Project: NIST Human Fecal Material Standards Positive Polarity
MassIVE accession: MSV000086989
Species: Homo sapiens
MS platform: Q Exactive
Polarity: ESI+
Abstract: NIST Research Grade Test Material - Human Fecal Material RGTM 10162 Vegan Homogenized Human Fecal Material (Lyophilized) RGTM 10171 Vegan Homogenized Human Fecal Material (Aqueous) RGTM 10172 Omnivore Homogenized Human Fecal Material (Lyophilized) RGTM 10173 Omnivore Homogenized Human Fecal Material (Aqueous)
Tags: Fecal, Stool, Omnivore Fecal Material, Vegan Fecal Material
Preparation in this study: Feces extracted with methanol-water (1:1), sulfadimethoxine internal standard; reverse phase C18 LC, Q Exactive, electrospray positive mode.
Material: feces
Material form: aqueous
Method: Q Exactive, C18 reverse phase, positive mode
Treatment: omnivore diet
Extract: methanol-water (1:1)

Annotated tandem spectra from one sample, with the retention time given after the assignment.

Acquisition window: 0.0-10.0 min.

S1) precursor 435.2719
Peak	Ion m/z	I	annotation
1	67.0546	18	C5H7+
2	69.0703	25	C5H9+
3	81.0701	51	C6H9+
4	91.8892	21
5	93.0701	27	C7H9+
6	95.0856	38	C7H11+
7	107.0859	25	C8H11+
8	109.1016	20	C8H13+
9	119.0858	17	C9H11+
10	121.1015	22	C9H13+
11	131.0859	15	C10H11+
12	133.1016	15	C10H13+
13	135.1174	26	C10H15+
14	145.1019	17	C11H13+
15	147.0442	25	C9H7O2+
16	147.1173	16	C11H15+
17	161.1331	21	C12H17+
18	203.1799	15	C15H23+
19	256.2136	17
20	333.2404	121	C19H34NaO3+ loss of C4H6O3
21	334.2437	47
22	357.2406	42	C21H34NaO3+ loss of C2H6O3
23	358.2448	19
24	358.2839	15
25	375.2509	51	C21H36NaO4+ loss of C2H4O2
26	376.2543	19
27	419.2531	18
28	435.2721	999	C23H40NaO6+ (precursor)
Likely formula C23H40O6 ([M+Na]+, ion C23H40NaO6+). Confidence 0.93. tR 4.92 min.

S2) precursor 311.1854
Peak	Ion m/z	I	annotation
1	57.0704	118	C4H9+
2	67.0546	85	C5H7+
3	69.0702	64	C5H9+
4	71.0858	74	C5H11+
5	79.0544	72	C6H7+
6	81.0701	102	C6H9+
7	83.0858	110	C6H11+
8	93.0699	84	C7H9+
9	95.0856	97	C7H11+
10	99.0806	55	C6H11O+
11	107.0856	86	C8H11+
12	109.1014	72	C8H13+
13	111.0442	50	C6H7O2+
14	111.0805	63	C7H11O+
15	121.1013	110	C9H13+ loss of C8H14O5
16	133.1015	95	C10H13+ loss of C7H14O5
17	135.1174	82	C10H15+ loss of C7H12O5
18	149.0236	88	C8H5O3+ loss of C9H22O2
19	149.0965	52	C10H13O+ loss of C7H14O4
20	153.0548	52	C8H9O3+ loss of C9H18O2
21	209.1176	999	C12H17O3+ loss of C5H10O2
22	210.1216	85
23	237.1123	763	C13H17O4+ loss of C4H10O
24	238.1155	109
25	255.1228	170	C13H19O5+ loss of C4H8
26	269.1129	204
27	275.2010	75
28	293.1747	76	C17H25O4+ loss of H2O
Ion formula probably C17H27O5+. Confidence 0.88. tR 4.55 min.

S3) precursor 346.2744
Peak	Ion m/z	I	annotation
1	62.0605	999	C2H8NO+
2	64.9779	254
3	67.0547	175	C5H7+
4	69.0702	65	C5H9+
5	79.0546	97	C6H7+
6	81.0701	183	C6H9+
7	90.9768	191
8	91.0545	161	C7H7+
9	93.0699	205	C7H9+
10	95.0856	218	C7H11+
11	105.0702	121	C8H9+
12	107.0858	150	C8H11+
13	109.1017	110	C8H13+
14	117.0703	101	C9H9+
15	119.0860	110	C9H11+
16	121.1017	132	C9H13+
17	131.0863	116	C10H11+
18	133.1017	130	C10H13+
19	135.0445	103	C8H7O2+
20	135.1175	73	C10H15+
21	145.1017	118	C11H13+
22	147.1175	120	C11H15+ loss of C11H21NO2
23	157.1017	105	C12H13+ loss of C10H23NO2
24	159.1172	117	C12H15+ loss of C10H21NO2
25	161.1328	102	C12H17+ loss of C10H19NO2
26	173.1331	122	C13H17+ loss of C9H19NO2
27	201.1645	82	C15H21+ loss of C7H15NO2
28	346.2752	82	C22H36NO2+ (precursor)
NAE 20:5, C22H35NO2, [M+H]+; N-acylethanolamine by its class-specific fragments. tR 5.60 min.

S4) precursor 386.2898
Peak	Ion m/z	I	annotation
1	67.0546	534	C5H7+
2	71.0858	440	C5H11+
3	79.0544	348	C6H7+
4	81.0337	999	C5H5O+
5	81.0702	448	C6H9+
6	83.0857	321	C6H11+
7	91.0543	296	C7H7+
8	93.0701	439	C7H9+
9	95.0493	480	C6H7O+
10	95.0857	400	C7H11+
11	99.0806	316	C6H11O+
12	105.0701	216	C8H9+
13	109.1015	388	C8H13+
14	113.0599	231	C6H9O2+
15	119.0857	359	C9H11+
16	121.0651	268	C8H9O+
17	121.1015	385	C9H13+
18	131.0860	367	C10H11+
19	133.1016	430	C10H13+
20	135.1172	241	C10H15+
21	145.1015	242	C11H13+
22	147.1173	306	C11H15+
23	175.1122	217	C12H15O+
24	193.1230	654	C12H17O2+ loss of C9H23NO3
25	195.1384	424	C12H19O2+ loss of C9H21NO3
26	211.1335	389	C12H19O3+ loss of C9H21NO2
27	299.2372	215
28	317.2480	658
Likely formula C21H36O5 ([M+NH4]+, ion C21H40NO5+). Confidence 0.93. tR 4.38 min.

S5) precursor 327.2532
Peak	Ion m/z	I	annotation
1	55.0548	181	C4H7+
2	57.0704	166	C4H9+
3	67.0547	762	C5H7+
4	69.0703	286	C5H9+
5	71.0496	147	C4H7O+
6	79.0545	254	C6H7+
7	81.0701	871	C6H9+
8	83.0858	200	C6H11+
9	91.0542	117	C7H7+
10	93.0700	564	C7H9+
11	95.0856	999	C7H11+
12	96.0891	131
13	97.1013	122	C7H13+
14	105.0702	105	C8H9+
15	107.0858	531	C8H11+
16	109.1015	439	C8H13+
17	119.0858	120	C9H11+
18	121.1016	247	C9H13+
19	125.0965	246	C8H13O+
20	131.0496	438	C9H7O+ loss of C10H28O3
21	133.1016	148	C10H13+ loss of C9H22O4
22	135.1172	451	C10H15+ loss of C9H20O4
23	149.1327	170	C11H17+ loss of C8H18O4
24	151.1119	145	C10H15O+ loss of C9H20O3
25	161.0599	325
26	264.8734	151
27	275.2010	125	C18H27O2+ loss of CH8O2
28	293.2111	271	C18H29O3+ loss of CH6O
Likely formula C19H34O4 ([M+H]+, ion C19H35O4+). Confidence 0.79. tR 5.27 min.

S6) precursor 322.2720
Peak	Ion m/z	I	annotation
1	55.0547	34	C4H7+
2	67.0546	56	C5H7+
3	69.0703	54	C5H9+
4	81.0702	206	C6H9+
5	83.0857	52	C6H11+
6	91.8880	42
7	93.0701	65	C7H9+
8	95.0856	152	C7H11+
9	97.1014	49	C7H13+
10	99.0806	113	C6H11O+
11	105.0702	34	C8H9+
12	107.0858	118	C8H11+
13	109.1014	104	C8H13+
14	121.1015	140	C9H13+
15	123.1171	62	C9H15+ loss of C9H22NNaO2
16	133.1017	60	C10H13+ loss of C8H24NNaO2
17	135.1173	93	C10H15+ loss of C8H22NNaO2
18	147.1175	36	C11H15+ loss of C7H22NNaO2
19	149.1328	64	C11H17+ loss of C7H20NNaO2
20	151.1119	112	C10H15O+ loss of C8H22NNaO
21	159.1171	39
22	161.1326	65	C12H17+ loss of C6H20NNaO2
23	163.1483	79	C12H19+ loss of C6H18NNaO2
24	175.1484	36	C13H19+ loss of C5H18NNaO2
25	186.9123	43
26	262.2542	41	C18H32N+ loss of H5NaO2
27	265.1048	35
28	322.2722	999	C18H37NNaO2+ (precursor)
The ion is C18H37NNaO2+. Another ion of the same compound would help confirm this. Confidence 0.94. tR 5.42 min.

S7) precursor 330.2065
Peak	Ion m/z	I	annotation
1	55.0548	20
2	57.0704	48	C4H9+
3	67.0546	45	C5H7+
4	69.0703	20
5	70.0655	121	C4H8N+
6	72.0812	670	C4H10N+
7	73.0845	24
8	74.0968	56	C4H12N+
9	79.0546	22
10	81.0701	44	C6H9+
11	84.0810	51	C5H10N+
12	95.0856	54	C7H11+
13	98.0602	149	C5H8NO+
14	109.1013	32
15	121.1016	27
16	131.0496	22
17	135.0444	999	C8H7O2+ loss of C12H21NO
18	136.0478	70
19	145.0652	28
20	149.0600	31
21	161.0601	28
22	175.0760	21
23	199.1122	44	C14H15O+ loss of C6H13NO2
24	207.1245	21
25	208.1702	83	C13H22NO+ loss of C7H6O2
26	229.1227	131	C15H17O2+ loss of C5H11NO
27	295.2267	21
28	330.2067	576	C20H28NO3+ (precursor)
The ion is C20H28NO3+. Likely class: Benzodioxoles. Confidence 1.00. tR 5.30 min.

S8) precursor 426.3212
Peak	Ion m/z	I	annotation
1	81.0701	100	C6H9+
2	95.0856	83	C7H11+
3	101.0599	59	C5H9O2+
4	105.0701	89	C8H9+
5	107.0856	125	C8H11+
6	109.1014	59	C8H13+
7	114.0915	81
8	131.1183	58
9	133.1015	87	C10H13+
10	135.1172	67	C10H15+
11	145.1017	90	C11H13+
12	147.1171	99	C11H15+
13	159.1173	120	C12H15+
14	161.1325	124	C12H17+
15	199.1486	67	C15H19+
16	211.1486	62	C16H19+
17	213.1642	101	C16H21+
18	231.1740	78	C16H23O+ loss of C8H21NO4
19	245.1536	65
20	247.1697	85
21	259.1692	75
22	261.1850	113
23	319.2429	67
24	337.2526	107	C24H33O+ loss of H11NO4
25	355.2635	999	C24H35O2+ loss of H9NO3
26	356.2668	297
27	373.2741	833	C24H37O3+ loss of 2 H2O + NH3
28	374.2776	287
The ion is C24H44NO5+. Likely class: Steroids and steroid derivatives. Confidence 1.00. tR 4.23 min.

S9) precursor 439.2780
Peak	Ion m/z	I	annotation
1	57.0703	14	C4H9+
2	69.0703	19	C5H9+
3	78.0442	16
4	90.9768	169
5	98.9844	51
6	109.1014	20	C8H13+
7	109.8699	17
8	110.0216	34	C3H5NNaO2+
9	121.1017	18	C9H13+
10	128.0322	191	C3H7NNaO3+
11	135.1171	18	C10H15+
12	140.0322	17	C4H7NNaO3+
13	149.0965	17	C10H13O+
14	155.0107	180
15	158.9643	39
16	226.9512	38
17	229.0475	24
18	352.2460	190	C18H35NNaO4+ loss of C3H5NO2
19	353.2482	27
20	360.2473	18
21	421.2680	73	C21H38N2NaO5+ loss of H2O
22	439.2784	999	C21H40N2NaO6+ (precursor)
Likely formula C21H40N2O6 ([M+Na]+, ion C21H40N2NaO6+). Confidence 0.96. tR 5.14 min.

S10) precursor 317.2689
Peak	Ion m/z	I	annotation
1	55.0548	453	C4H7+
2	57.0704	346	C4H9+
3	60.0449	446
4	67.0546	608	C5H7+
5	69.0703	833	C5H9+
6	71.0859	372	C5H11+
7	81.0336	454	C5H5O+
8	81.0701	989	C6H9+
9	83.0857	932	C6H11+
10	87.0442	410	C4H7O2+
11	93.0699	425	C7H9+
12	95.0492	300	C6H7O+
13	95.0857	865	C7H11+
14	97.1014	885	C7H13+
15	105.0701	288	C8H9+
16	107.0857	434	C8H11+
17	109.1014	635	C8H13+
18	111.1171	433	C8H15+
19	113.0599	999	C6H9O2+
20	119.0858	357	C9H11+ loss of C9H26O4
21	121.1015	461	C9H13+ loss of C9H24O4
22	131.0858	398	C10H11+ loss of C8H26O4
23	133.1015	434	C10H13+ loss of C8H24O4
24	135.1172	336	C10H15+ loss of C8H22O4
25	147.1171	349	C11H15+ loss of C7H22O4
26	161.1327	324	C12H17+ loss of C6H20O4
27	245.2265	539	C18H29+ loss of H8O4
28	263.2372	355	C18H31O+ loss of 3 H2O
Likely formula C18H36O4 ([M+H]+, ion C18H37O4+). Likely class: Fatty Acyls. Confidence 0.95. tR 4.87 min.

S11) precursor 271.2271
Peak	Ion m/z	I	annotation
1	55.0548	170	C4H7+
2	57.0704	337	C4H9+
3	62.0605	238
4	69.0703	373	C5H9+
5	81.0701	413	C6H9+ loss of C10H22O3
6	83.0857	343	C6H11+ loss of C10H20O3
7	85.1014	999	C6H13+ loss of C10H18O3
8	95.0856	704	C7H11+ loss of C9H20O3
9	97.1014	371	C7H13+ loss of C9H18O3
10	105.0701	128	C8H9+ loss of C8H22O3
11	107.0857	339	C8H11+ loss of C8H20O3
12	109.1014	427	C8H13+ loss of C8H18O3
13	111.1172	195	C8H15+ loss of C8H16O3
14	113.0963	751	C7H13O+ loss of C9H18O2
15	119.0859	192	C9H11+ loss of C7H20O3
16	121.1015	290	C9H13+ loss of C7H18O3
17	123.1171	212	C9H15+ loss of C7H16O3
18	133.1015	283	C10H13+ loss of C6H18O3
19	135.1172	234	C10H15+ loss of C6H16O3
20	137.1330	127	C10H17+ loss of C6H14O3
21	147.1173	235	C11H15+ loss of C5H16O3
22	149.1327	170	C11H17+ loss of C5H14O3
23	161.1327	290
24	175.1484	200	C13H19+ loss of C3H12O3
25	215.1799	140
26	217.1955	260	C16H25+ loss of 3 H2O
27	235.2059	182	C16H27O+ loss of 2 H2O
28	271.2271	490	C16H31O3+ (precursor)
Likely formula C16H30O3 ([M+H]+, ion C16H31O3+). Likely class: Fatty Acyls. Confidence 0.95. tR 5.50 min.
Possible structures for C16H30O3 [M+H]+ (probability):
10-keto palmitic acid, CCCCCCC(=O)CCCCCCCCC(=O)O (0.30)
not listed (0.70)

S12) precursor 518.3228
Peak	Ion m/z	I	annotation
1	57.0703	71	C4H9+
2	80.0933	54
3	86.0967	83	C5H12N+
4	86.8903	63
5	91.8885	66
6	104.1071	999	C5H14NO+
7	106.1208	61
8	121.1013	80
9	133.1010	84
10	146.9820	104	C2H5NaO4P+
11	152.0140	70
12	165.0914	79
13	196.0967	80
14	313.2740	105	C19H37O3+
15	427.0136	79
16	459.2482	210	C21H41NaO7P+ loss of C3H9N
Tentative: LPC 16:0 (C24H50NO7P, [M+Na]+). Belongs to lysophosphatidylcholine. tR 5.30 min.

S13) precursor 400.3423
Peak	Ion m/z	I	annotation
1	67.0546	551	C5H7+
2	71.0858	432	C5H11+
3	79.0544	173	C6H7+
4	81.0337	222	C5H5O+
5	81.0701	999	C6H9+
6	93.0700	264	C7H9+
7	95.0856	929	C7H11+
8	99.0806	262	C6H11O+
9	107.0857	197	C8H11+
10	109.1015	523	C8H13+
11	113.0599	256	C6H9O2+
12	119.0858	195	C9H11+
13	121.1014	440	C9H13+
14	123.1172	294	C9H15+
15	131.0858	216	C10H11+
16	133.1015	186	C10H13+
17	135.1173	291	C10H15+
18	137.1329	149	C10H17+
19	145.1017	208	C11H13+
20	147.1170	198	C11H15+
21	149.1328	157	C11H17+
22	161.1328	169	C12H17+
23	175.1486	173	C13H19+
24	245.2266	183
25	283.2427	235	C21H31+ loss of C2H15NO4
26	301.2529	829	C21H33O+ loss of C2H13NO3
27	302.2556	248
28	319.2632	341	C21H35O2+ loss of C2H11NO2
The ion is C23H46NO4+. Confidence 0.98. tR 4.96 min.

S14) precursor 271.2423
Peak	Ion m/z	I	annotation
1	57.0704	243	C4H9+
2	67.0547	152	C5H7+
3	69.0703	352	C5H9+
4	81.0701	412	C6H9+ loss of C14H22
5	83.0857	279	C6H11+ loss of C14H20
6	85.1014	721	C6H13+ loss of C14H18
7	95.0857	636	C7H11+ loss of C13H20
8	97.1014	327	C7H13+ loss of C13H18
9	105.0701	145	C8H9+ loss of C12H22
10	107.0857	385	C8H11+ loss of C12H20
11	109.1014	462	C8H13+ loss of C12H18
12	111.1171	185	C8H15+ loss of C12H16
13	113.0963	632
14	119.0858	254	C9H11+ loss of C11H20
15	121.1015	298	C9H13+ loss of C11H18
16	123.1171	257	C9H15+ loss of C11H16
17	133.1016	206	C10H13+ loss of C10H18
18	135.1172	177	C10H15+ loss of C10H16
19	147.1172	225	C11H15+ loss of C9H16
20	149.1328	193	C11H17+ loss of C9H14
21	161.1326	292	C12H17+ loss of C8H14
22	163.1483	178	C12H19+ loss of C8H12
23	175.1486	187	C13H19+ loss of C7H12
24	201.1644	125	C15H21+ loss of C5H10
25	215.1796	182	C16H23+ loss of C4H8
26	217.1954	229	C16H25+ loss of C4H6
27	235.2058	126
28	271.2427	999	C20H31+ (precursor)
The ion is C20H31+. Confidence 1.00. tR 5.47 min.

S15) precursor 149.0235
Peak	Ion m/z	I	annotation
1	56.0500	34
2	60.0722	8
3	61.0111	9
4	65.0390	33	C5H5+ loss of C3O3
5	68.9826	9
6	69.9732	7
7	75.9519	7
8	84.0446	15
9	87.0264	8
10	91.8889	11
11	93.0337	34	C6H5O+ loss of C2O2
12	93.0700	21
13	100.0245	24
14	102.0552	13
15	104.0530	34
16	105.0034	10
17	107.0858	12
18	108.9045	13
19	110.0089	30
20	111.0443	10
21	111.0816	8
22	121.0288	177	C7H5O2+ loss of CO
23	121.1017	12
24	123.9647	10
25	124.9679	18
26	128.0197	65
27	133.0321	30
28	149.0236	999	C8H5O3+ (precursor)
The ion is C8H5O3+. Confidence 1.00. tR 5.76 min.

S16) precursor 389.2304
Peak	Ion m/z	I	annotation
1	57.0704	118	C4H9+
2	67.0546	22
3	71.0859	157	C5H11+
4	81.0337	44	C5H5O+
5	81.0701	44	C6H9+
6	93.0699	26
7	107.0858	25
8	109.1014	38
9	121.0650	26
10	121.1016	34
11	131.0858	28
12	133.1017	35
13	149.0236	999	C8H5O3+
14	159.1171	26
15	167.0345	86	C8H7O4+
16	195.1386	70	C12H19O2+ loss of C9H15NaO3
17	196.1423	21
18	317.2479	30
19	329.2091	129	C19H30NaO3+ loss of C2H4O2
20	330.2126	38
21	331.2245	72	C19H32NaO3+ loss of C2H2O2
22	353.2474	30
23	355.2634	56
24	373.2738	23
25	389.2303	640	C21H34NaO5+ (precursor)
Likely formula C21H34O5 ([M+Na]+, ion C21H34NaO5+). Confidence 0.97. tR 4.58 min.

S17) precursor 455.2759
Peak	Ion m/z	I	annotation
1	55.0548	30
2	57.0341	39
3	57.0704	51	C4H9+
4	69.0703	51	C5H9+
5	71.0859	32
6	81.0701	70	C6H9+
7	83.0856	66	C6H11+
8	85.1012	30
9	95.0856	58	C7H11+
10	97.1012	52	C7H13+
11	98.9843	437	H4O4P+
12	105.8660	26
13	109.1016	53	C8H13+
14	119.0856	29
15	136.1707	27
16	145.1013	27
17	151.1487	34
18	155.0107	999	C3H8O5P+
19	156.0140	32
20	161.1328	33
21	165.0911	60	C10H13O2+
22	173.0211	160	C3H10O6P+
23	229.0478	143	C6H14O7P+
24	265.2286	33
25	318.2101	35
26	414.9578	27
27	417.8719	27
28	455.2779	30	C21H44O8P+ (precursor)
Likely formula C21H43O8P ([M+H]+, ion C21H44O8P+). Likely class: Glycerophospholipids. Confidence 0.95. tR 5.28 min.

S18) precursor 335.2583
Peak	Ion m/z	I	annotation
1	64.9779	301
2	67.0546	628	C5H7+
3	69.0702	371	C5H9+
4	71.0859	406	C5H11+
5	79.0545	258	C6H7+
6	81.0337	999	C5H5O+
7	81.0702	731	C6H9+
8	83.0857	386	C6H11+
9	91.0543	285	C7H7+
10	93.0700	597	C7H9+
11	95.0494	312	C6H7O+
12	95.0855	542	C7H11+
13	97.0651	274	C6H9O+
14	105.0701	322	C8H9+
15	107.0858	545	C8H11+
16	109.1015	420	C8H13+
17	119.0859	421	C9H11+
18	121.1015	444	C9H13+
19	131.0859	371	C10H11+
20	133.1017	473	C10H13+
21	135.1174	267	C10H15+
22	149.1324	307	C11H17+ loss of C10H18O3
23	157.1015	296	C12H13+ loss of C9H22O3
24	159.1169	280
25	175.1489	259	C13H19+ loss of C8H16O3
26	243.1131	593
27	317.2482	431
28	335.2585	300	C21H35O3+ (precursor)
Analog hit: FA 18:3;O | [M+H-H2O]+ | delta +58.0419 | +C3H6O. 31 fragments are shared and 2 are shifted. That gives C21H35O3+. The link is tentative. tR 4.45 min.
